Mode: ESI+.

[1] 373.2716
# +++ [over 33%]
355.262 [C24H35O2+ (H2O lost)] 373.277
# ++ [8 to 33%]
105.069 [C8H9+] 143.082 147.118 159.115 [C12H15+] 173.128 207.138 [C13H19O2+] 337.244 338.118 354.248 356.268 357.265 371.192 371.243
# + [up to 8%]
199.148 [C15H19+] 215.175 245.149
Assignment: The ion is C24H37O3+. (p = 0.99). Retention 262 s.

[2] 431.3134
# +++ [over 33%]
159.115 [C12H15+] 413.304 [C27H41O3+ (H2O lost)] 431.311 [precursor]
# ++ [8 to 33%]
81.070 [C6H9+] 145.099 [C11H13+] 157.099 [C12H13+] 175.146 [C13H19+] 213.167 227.141 [C16H19O+] 305.210 [C19H29O3+] 355.257 373.270 [C24H37O3+ (C3H6O lost)] 399.320 411.287 413.248 414.315 429.179 429.258
Assignment: The ion is C27H43O4+. (p = 0.96). Retention 294 s.

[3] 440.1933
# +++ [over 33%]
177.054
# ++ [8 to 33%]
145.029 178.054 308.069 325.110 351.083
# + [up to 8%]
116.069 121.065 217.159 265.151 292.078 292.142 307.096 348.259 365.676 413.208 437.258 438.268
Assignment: Unassigned. Retention 293 s.

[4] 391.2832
# +++ [over 33%]
355.261 [C24H35O2+ (2 H2O lost)] 373.271 [C24H37O3+ (H2O lost)] 374.278
# ++ [8 to 33%]
105.071 [C8H9+] 133.101 [C10H13+] 135.115 [C10H15+] 147.118 159.117 [C12H15+] 161.131 [C12H17+] 181.119 199.148 [C15H19+] 213.164 [C16H21+] 227.176 [C17H23+] 353.244 356.261 371.262 389.268 391.287
Assignment: The ion is C24H39O4+. Class: Steroids and steroid derivatives. (p = 0.98). Retention 281 s.

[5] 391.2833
# +++ [over 33%]
355.259 [C24H35O2+ (2 H2O lost)] 373.270 [C24H37O3+ (H2O lost)]
# ++ [8 to 33%]
145.104 159.116 [C12H15+] 173.127 213.164 [C16H21+] 239.177 337.249 [C24H33O+ (3 H2O lost)] 353.246 356.264 357.248 371.260 374.273 389.144 389.267 391.283 [precursor]
# + [up to 8%]
147.117 [C11H15+] 199.149 [C15H19+]
Assignment: The ion is C24H39O4+. Class: Steroids and steroid derivatives. (p = 1.00). Retention 282 s.

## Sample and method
Sample origin: Mus musculus
Instrument: maXis
Treatment: high-fat diet
Time: 5 months
Strain: C57Bl/6
Antibiotics: none
Health: FVB, NASH driven HCC
Method: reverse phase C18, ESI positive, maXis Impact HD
Extract: ethanol-water (9:1)
Material: feces
Project: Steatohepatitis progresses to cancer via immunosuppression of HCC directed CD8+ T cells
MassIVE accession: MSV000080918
